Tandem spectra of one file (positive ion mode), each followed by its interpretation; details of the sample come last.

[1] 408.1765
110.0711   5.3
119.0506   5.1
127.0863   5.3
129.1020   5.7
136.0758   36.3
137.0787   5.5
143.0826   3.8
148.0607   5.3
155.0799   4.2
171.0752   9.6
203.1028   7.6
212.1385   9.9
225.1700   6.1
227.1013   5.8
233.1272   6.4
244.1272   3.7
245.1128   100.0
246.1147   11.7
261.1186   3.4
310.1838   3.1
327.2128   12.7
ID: Ion C19H26N3O7+, likely [M+H]+ of C19H25N3O7; structure open. RT = 3.3 min.
Candidates for C19H25N3O7 [M+H]+, with the chance of each: Tyr-Pro-Glu, NC(Cc1ccc(O)cc1)C(=O)N1CCCC1C(=O)NC(CCC(=O)O)C(=O)O: 0.30 | other: 0.70
Fragment ions: 245.1128: C10H17N2O5+ | 233.1272: C13H17N2O2+ | 227.1013: C10H15N2O4+ | 212.1385: C10H18N3O2+ | 203.1028: C8H15N2O4+ | 148.0607: C5H10NO4+ | 136.0758: C8H10NO+ | 129.1020: C6H13N2O+ | 127.0863: C6H11N2O+ | 110.0711: C5H8N3+

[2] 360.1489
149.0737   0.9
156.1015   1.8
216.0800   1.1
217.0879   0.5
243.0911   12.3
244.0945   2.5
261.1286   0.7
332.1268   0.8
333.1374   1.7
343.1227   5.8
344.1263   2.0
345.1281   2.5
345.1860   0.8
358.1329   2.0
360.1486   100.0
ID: Ion C25H18N3+, likely [M+H]+ of C25H17N3; structure open. RT = 5.8 min.
Candidates for C25H17N3 [M+H]+, with the chance of each: Turbomycin A, C1=Nc2ccccc2C1=C(c1c[nH]c2ccccc12)c1c[nH]c2ccccc12: 0.25 | 2,3-bis(1H-indol-3-yl)quinoline, c1ccc2nc(-c3c[nH]c4ccccc34)c(-c3c[nH]c4ccccc34)cc2c1: 0.05 | 2-[bis(1H-indol-2-yl)methylidene]indole, C1=c2ccccc2=NC1=C(c1cc2ccccc2[nH]1)c1cc2ccccc2[nH]1: 0.04 | other: 0.66
Fragment ions: 360.1486: precursor | 343.1227: C25H15N2+ (loss of NH3) | 333.1374: C24H17N2+ (loss of HCN) | 243.0911: C17H11N2+ | 216.0800: C16H10N+

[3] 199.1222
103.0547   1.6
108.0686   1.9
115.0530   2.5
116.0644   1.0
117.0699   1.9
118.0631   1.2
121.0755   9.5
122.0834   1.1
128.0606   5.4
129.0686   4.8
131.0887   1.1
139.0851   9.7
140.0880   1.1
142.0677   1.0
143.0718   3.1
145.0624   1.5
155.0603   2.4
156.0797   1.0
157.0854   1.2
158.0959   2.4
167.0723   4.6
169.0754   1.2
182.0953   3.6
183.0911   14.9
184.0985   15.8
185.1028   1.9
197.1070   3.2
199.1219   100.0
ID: Ion C13H15N2+, likely [M+H]+ of C13H14N2; structure open. RT = 7.1 min.
Candidates for C13H14N2 [M+H]+, with the chance of each: 3-benzyl-2,5-dimethylpyrazine, Cc1cnc(C)c(Cc2ccccc2)n1: 0.15 | 2-benzyl-3,5-dimethylpyrazine, Cc1cnc(Cc2ccccc2)c(C)n1: 0.07 | 5-benzyl-2,3-dimethylpyrazine, Cc1ncc(Cc2ccccc2)nc1C: 0.07 | other: 0.71
Fragment ions: 199.1219: precursor | 184.0985: C12H12N2+• | 183.0911: C12H11N2+ (loss of CH4) | 182.0953: C13H12N+ (loss of NH3) | 167.0723: C12H9N+• | 158.0959: C11H12N+ (loss of C2H3N) | 156.0797: C11H10N+ (loss of C2H5N) | 155.0603: C10H7N2+ (loss of C3H8) | 143.0718: C10H9N+• | 121.0755: C7H9N2+ (loss of C6H6) | 117.0699: C9H9+ (loss of C4H6N2) | 108.0686: C6H8N2+• | 103.0547: C8H7+ (loss of C5H8N2)

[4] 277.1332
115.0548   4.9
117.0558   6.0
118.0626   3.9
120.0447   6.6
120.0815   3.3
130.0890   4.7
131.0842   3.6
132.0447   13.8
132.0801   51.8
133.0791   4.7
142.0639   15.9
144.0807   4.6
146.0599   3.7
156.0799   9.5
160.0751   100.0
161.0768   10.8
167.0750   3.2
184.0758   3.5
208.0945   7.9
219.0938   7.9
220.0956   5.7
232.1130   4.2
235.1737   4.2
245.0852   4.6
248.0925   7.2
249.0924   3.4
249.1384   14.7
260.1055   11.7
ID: The ion is C18H17N2O+. RT = 7.3 min.
Fragment ions: 260.1055: C18H14NO+ (loss of NH3) | 249.1384: C17H17N2+ (loss of CO) | 160.0751: C10H10NO+ | 156.0799: C11H10N+ | 144.0807: C10H10N+ | 132.0801: C9H10N+ | 132.0447: C8H6NO+ | 120.0447: C7H6NO+ | 115.0548: C9H7+

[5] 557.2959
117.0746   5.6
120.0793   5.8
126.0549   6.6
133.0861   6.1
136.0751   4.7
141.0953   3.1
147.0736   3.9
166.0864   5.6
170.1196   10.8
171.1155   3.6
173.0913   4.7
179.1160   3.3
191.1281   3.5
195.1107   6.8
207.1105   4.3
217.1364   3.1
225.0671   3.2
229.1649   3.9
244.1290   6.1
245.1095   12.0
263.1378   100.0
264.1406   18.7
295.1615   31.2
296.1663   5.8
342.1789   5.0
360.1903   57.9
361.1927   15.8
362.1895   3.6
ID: Ion C29H41N4O7+, likely [M+H]+ of C29H40N4O7; structure open. RT = 7.5 min.
Fragment ions: 360.1903: C19H26N3O4+ | 295.1615: C10H23N4O6+ | 263.1378: C14H19N2O3+ | 245.1095: C5H17N4O7+ | 244.1290: C10H18N3O4+ | 173.0913: C7H13N2O3+ | 166.0864: C9H12NO2+ | 136.0751: C8H10NO+ | 126.0549: C6H8NO2+

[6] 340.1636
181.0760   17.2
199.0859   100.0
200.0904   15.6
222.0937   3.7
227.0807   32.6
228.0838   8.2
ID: Ion C19H22N3O3+, likely [M+H]+ of C19H21N3O3; structure open. Likely class: Harmala alkaloids. RT = 7.5 min.
Candidates for C19H21N3O3 [M+H]+, with the chance of each: CCC(C)C(NC(=O)c1cc2c([nH]c3ccccc32)c(C)n1)C(=O)O: 0.34 | Cc1nc(C(=O)NC(CC(C)C)C(=O)O)cc2c1[nH]c1ccccc12: 0.23 | other: 0.43
Fragment ions: 227.0807: C13H11N2O2+ | 199.0859: C12H11N2O+ | 181.0760: C12H9N2+

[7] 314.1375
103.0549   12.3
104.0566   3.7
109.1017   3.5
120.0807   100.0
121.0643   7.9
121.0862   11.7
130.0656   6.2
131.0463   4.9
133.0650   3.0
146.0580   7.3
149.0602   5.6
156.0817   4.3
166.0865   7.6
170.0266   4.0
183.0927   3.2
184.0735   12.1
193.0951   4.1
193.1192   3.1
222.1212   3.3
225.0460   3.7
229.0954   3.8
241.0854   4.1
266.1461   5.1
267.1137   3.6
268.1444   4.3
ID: Ion C18H20NO4+, likely [M+H]+ of C18H19NO4; structure open. RT = 7.9 min.
Candidates for C18H19NO4 [M+H]+, with the chance of each: 2-[[2-(4-methoxyphenyl)acetyl]amino]-3-phenylpropanoic acid, COc1ccc(CC(=O)NC(Cc2ccccc2)C(=O)O)cc1: 0.09 | O=C(CCc1ccc(O)cc1)NC(Cc1ccccc1)C(=O)O: 0.09 | 2-(3-phenoxypropanoylamino)-3-phenylpropanoic acid, O=C(CCOc1ccccc1)NC(Cc1ccccc1)C(=O)O: 0.05 | 2-[[2-(3-methoxyphenyl)acetyl]amino]-3-phenylpropanoic acid, COc1cccc(CC(=O)NC(Cc2ccccc2)C(=O)O)c1: 0.04 | other: 0.73
Fragment ions: 241.0854: C15H13O3+ (loss of C3H7NO) | 184.0735: C9H12O4+• | 166.0865: C9H12NO2+ | 149.0602: C9H9O2+ | 130.0656: C9H8N+ | 121.0643: C8H9O+ | 120.0807: C8H10N+ | 103.0549: C8H7+

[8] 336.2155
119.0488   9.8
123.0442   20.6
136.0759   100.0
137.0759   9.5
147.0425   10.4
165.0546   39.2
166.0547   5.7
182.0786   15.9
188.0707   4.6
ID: Putatively C10:0 N-Acyl Tyrosine (C19H29NO4, [M+H]+): CCCCCCCCCC(=O)NC(Cc1ccc(O)cc1)C(=O)O. RT = 8.2 min.
Fragment ions: 165.0546: C9H9O3+ from *C(Cc1ccc(O)cc1)C(=O)O | 136.0759: C8H10NO+ tyrosine immonium | 123.0442: C7H7O2+ | 119.0488: C8H7O+

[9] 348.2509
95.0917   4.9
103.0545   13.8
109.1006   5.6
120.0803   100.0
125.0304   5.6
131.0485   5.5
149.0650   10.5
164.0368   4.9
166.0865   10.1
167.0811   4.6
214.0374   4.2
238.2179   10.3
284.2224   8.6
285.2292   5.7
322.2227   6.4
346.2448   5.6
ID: The ion is C21H34NO3+. Likely class: Carboxylic acids and derivatives. RT = 10.4 min.
Fragment ions: 284.2224: C16H30NO3+ (loss of C5H4) | 166.0865: C9H12NO2+ | 131.0485: C9H7O+ | 120.0803: C8H10N+ | 109.1006: C8H13+ | 103.0545: C8H7+

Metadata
Species: Cutibacterium acnes
MS platform: maXis
Study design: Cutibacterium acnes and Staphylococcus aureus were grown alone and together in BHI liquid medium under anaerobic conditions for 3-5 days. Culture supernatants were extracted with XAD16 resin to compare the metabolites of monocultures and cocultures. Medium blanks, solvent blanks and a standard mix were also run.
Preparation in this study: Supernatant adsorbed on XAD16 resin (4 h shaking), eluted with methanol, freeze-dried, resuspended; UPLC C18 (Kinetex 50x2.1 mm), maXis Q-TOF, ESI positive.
This injection: medium: BHI liquid medium; method: C18 reversed phase, ESI positive, maXis Q-TOF; strain: KPA171202; material: culture supernatant XAD16 extract; treatment: monoculture; setting: anaerobic culture
Study: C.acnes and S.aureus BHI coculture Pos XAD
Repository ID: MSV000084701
